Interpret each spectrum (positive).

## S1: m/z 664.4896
m=97.099 i=2; m=109.103 i=6; m=111.115 i=4 "C8H15+";
m=123.117 i=6 "C9H15+"; m=125.134 i=3; m=137.132 i=3;
m=151.146 i=3; m=268.262 i=11 "C17H34NO+"; m=299.259 i=6 "C18H35O3+";
m=440.267 i=3; m=523.472 i=100 "C33H63O4+"; m=524.474 i=34;
m=525.478 i=7; m=664.489 i=17 "C35H71NO8P+ (precursor)"
Which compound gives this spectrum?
[M+H]+ of PE 30:0, C35H70NO8P (rule-based lipid annotation). Only the total of carbons and double bonds is known. Elutes at 13.1 min.

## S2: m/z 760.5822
m=125.002 i=5; m=184.073 i=100 "C5H15NO4P+"; m=185.075 i=6;
m=198.973 i=6; m=694.442 i=8; m=757.400 i=7;
m=758.218 i=5; m=758.385 i=8; m=758.574 i=6;
m=760.579 i=27
Identity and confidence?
Lipid: PC 34:1 (C42H82NO8P, [M+H]+). Elutes at 12.3 min.

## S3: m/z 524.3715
m=124.999 i=6 "C2H6O4P+"; m=184.073 i=100 "C5H15NO4P+"; m=185.078 i=7;
m=388.238 i=3; m=524.365 i=25
Best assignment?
Ion formula C26H55NO7P+; adduct and structure open. Class: Glycerophospholipids. Estimated probability 1.00. Elutes at 8.5 min.

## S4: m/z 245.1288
m=103.053 i=4; m=120.082 i=12 "C8H10N+"; m=125.072 i=4 "C6H9N2O+";
m=148.075 i=4 "C9H10NO+ (C5H7NO lost)"; m=153.064 i=10 "C7H9N2O2+ (C7H8 lost)"; m=154.073 i=36;
m=172.110 i=12; m=209.118 i=3; m=217.132 i=13 "C13H17N2O+ (CO lost)";
m=218.137 i=3; m=228.105 i=3; m=245.129 i=100 "C14H17N2O2+ (precursor)"
What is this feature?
Ion formula C14H17N2O2+; adduct and structure open. Class: Carboxylic acids and derivatives. Estimated probability 1.00. Elutes at 3.8 min.

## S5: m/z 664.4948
m=95.085 i=3; m=109.102 i=7 "C8H13+"; m=111.118 i=3;
m=123.118 i=8 "C9H15+"; m=137.136 i=4; m=207.214 i=5;
m=268.266 i=9 "C17H34NO+"; m=269.265 i=3; m=299.257 i=5 "C18H35O3+";
m=523.475 i=100 "C33H63O4+"; m=524.477 i=37; m=525.476 i=6;
m=526.486 i=3; m=664.491 i=18 "C35H71NO8P+ (precursor)"
What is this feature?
PE 30:0, C35H70NO8P, [M+H]+; phosphatidylethanolamine by its class-specific fragments. Elutes at 14.1 min.

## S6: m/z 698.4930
m=109.103 i=7; m=123.117 i=4 "C9H15+"; m=193.201 i=2;
m=207.208 i=2; m=211.206 i=6 "C14H27O+"; m=285.241 i=3;
m=299.257 i=25 "C18H35O3+"; m=300.261 i=9; m=509.454 i=100 "C32H61O4+";
m=510.456 i=36; m=511.462 i=9; m=659.464 i=3
What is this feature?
Ion C35H73NO10P+, likely [M+NH4]+ of C35H69O10P; structure open. Class: Glycerophospholipids. Estimated probability 0.95. Elutes at 11.5 min.

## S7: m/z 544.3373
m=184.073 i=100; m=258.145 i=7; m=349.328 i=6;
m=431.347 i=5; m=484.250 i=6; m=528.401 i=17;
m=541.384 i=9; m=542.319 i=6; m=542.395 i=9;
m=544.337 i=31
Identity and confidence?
Not annotated. Elutes at 7.5 min.

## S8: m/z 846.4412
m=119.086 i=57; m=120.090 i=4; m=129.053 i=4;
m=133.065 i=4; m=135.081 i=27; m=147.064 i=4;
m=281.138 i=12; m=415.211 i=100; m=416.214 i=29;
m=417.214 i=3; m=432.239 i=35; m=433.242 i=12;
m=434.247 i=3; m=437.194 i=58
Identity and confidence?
No confident match or formula. Elutes at 7.1 min.

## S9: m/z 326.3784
m=184.208 i=2; m=186.221 i=15 "C12H28N+"; m=187.225 i=2;
m=326.377 i=100 "C22H48N+ (precursor)"
Identity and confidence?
Didecyl-dimethylammonium, CCCCCCCCCC[N+](C)(C)CCCCCCCCCC or a close isomer (C22H48N, [M]+). Class: Organonitrogen compounds. Estimated probability 0.96. Elutes at 9.2 min.
Structure candidates for C22H48N [M]+, most likely first: Didecyl-dimethylammonium, CCCCCCCCCC[N+](C)(C)CCCCCCCCCC: 0.96 | other: 0.04

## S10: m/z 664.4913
m=95.084 i=4; m=109.104 i=3; m=110.105 i=3;
m=123.117 i=5 "C9H15+"; m=125.136 i=3; m=137.134 i=3;
m=158.964 i=2; m=207.211 i=3; m=268.262 i=8 "C17H34NO+";
m=299.260 i=6 "C18H35O3+"; m=523.472 i=100 "C33H63O4+"; m=524.476 i=30;
m=525.480 i=9; m=664.492 i=14 "C35H71NO8P+ (precursor)"
What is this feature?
Fragments are those of a phosphatidylethanolamine. Mass fits PE 30:0, C35H70NO8P, as [M+H]+. Elutes at 13.6 min.

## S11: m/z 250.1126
m=109.051 i=3; m=134.047 i=29 "C5H4N5+"; m=140.028 i=3;
m=150.004 i=4; m=152.058 i=7; m=165.022 i=21 "C6H5N4S+ (C5H11N lost)";
m=166.030 i=4; m=167.029 i=3; m=182.050 i=100 "C6H8N5S+ (C5H8 lost)";
m=183.050 i=8; m=184.049 i=4; m=194.050 i=19 "C7H8N5S+ (C4H8 lost)";
m=250.113 i=75 "C11H16N5S+ (precursor)"
What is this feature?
Ion C11H16N5S+, likely [M+H]+ of C11H15N5S; structure open. Class: Imidazopyrimidines. Estimated probability 0.98. Elutes at 5.4 min.
Structure candidates for C11H15N5S [M+H]+, most likely first: N-(3-methylbut-2-enyl)-2-methylsulfanyl-7H-purin-6-amine, CSc1nc(NCC=C(C)C)c2[nH]cnc2n1: 0.34 | other: 0.66

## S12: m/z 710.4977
m=149.133 i=7 "C11H17+"; m=195.002 i=4; m=198.975 i=6;
m=223.204 i=8 "C15H27O+"; m=297.242 i=15 "C18H33O3+"; m=299.258 i=51 "C18H35O3+";
m=300.260 i=7; m=311.256 i=6 "C19H35O3+"; m=521.457 i=100 "C33H61O4+";
m=522.463 i=50; m=523.462 i=5; m=671.471 i=6
Annotation?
Ion formula C36H73NO10P+; adduct and structure open. Class: Glycerophospholipids. Estimated probability 0.97. Elutes at 11.5 min.

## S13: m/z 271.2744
m=95.086 i=4 "C7H11+"; m=151.149 i=4; m=159.067 i=4;
m=186.182 i=4; m=254.249 i=13 "C16H32NO+ (NH3 lost)"; m=255.253 i=3;
m=271.275 i=100 "C16H35N2O+ (precursor)"
What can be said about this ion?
Ion C16H35N2O+, likely [M+H]+ of C16H34N2O; structure open. Estimated probability 0.95. Elutes at 5.9 min.
Structure candidates for C16H34N2O [M+H]+, most likely first: putrescine-C12:0, CCCCCCCCCCCC(=O)NCCCCN: 0.16 | CCCCCCCCCCC(=O)NCCCCCN (in silico): 0.05 | CCCCCCCCCCCCC(=O)NCCCN (in silico): 0.03 | other: 0.76

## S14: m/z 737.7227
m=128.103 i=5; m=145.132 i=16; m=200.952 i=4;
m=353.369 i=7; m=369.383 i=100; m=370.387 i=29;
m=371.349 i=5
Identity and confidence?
No annotation. Elutes at 8.8 min.

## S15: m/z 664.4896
m=95.087 i=7 "C7H11+"; m=109.101 i=8 "C8H13+"; m=111.119 i=8;
m=123.115 i=5; m=124.120 i=5; m=125.130 i=5;
m=137.135 i=5; m=268.263 i=17 "C17H34NO+"; m=269.262 i=6;
m=299.258 i=7 "C18H35O3+"; m=440.280 i=4 "C20H43NO7P+"; m=523.471 i=100 "C33H63O4+";
m=524.472 i=41; m=664.484 i=40 "C35H71NO8P+ (precursor)"
Identity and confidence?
PE 30:0, C35H70NO8P, [M+H]+; phosphatidylethanolamine by its class-specific fragments. Sum composition; the individual chains are not resolved. Elutes at 14.1 min.

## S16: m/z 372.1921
m=100.078 i=5; m=105.070 i=11 "C8H9+"; m=128.071 i=30 "C6H10NO2+";
m=132.081 i=100 "C9H10N+"; m=133.083 i=16; m=201.139 i=23 "C13H17N2+";
m=202.139 i=7; m=229.131 i=26; m=230.134 i=5;
m=257.129 i=54 "C15H17N2O2+"; m=258.132 i=10; m=275.140 i=25 "C15H19N2O3+ (C5H7NO lost)";
m=276.141 i=5; m=372.191 i=58 "C20H26N3O4+ (precursor)"
What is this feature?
Ion C20H26N3O4+, likely [M+H]+ of C20H25N3O4; structure open. Class: Carboxylic acids and derivatives. Estimated probability 0.95. Elutes at 3.9 min.

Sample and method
Organisms in the study include: Pseudomonas, Stenotrophomonas, Achromobacter
Instrument: maXis
Material: bacterial culture
Health: cystic fibrosis lung isolate
Data set: MicrobialIsolates CFlungs
Accession: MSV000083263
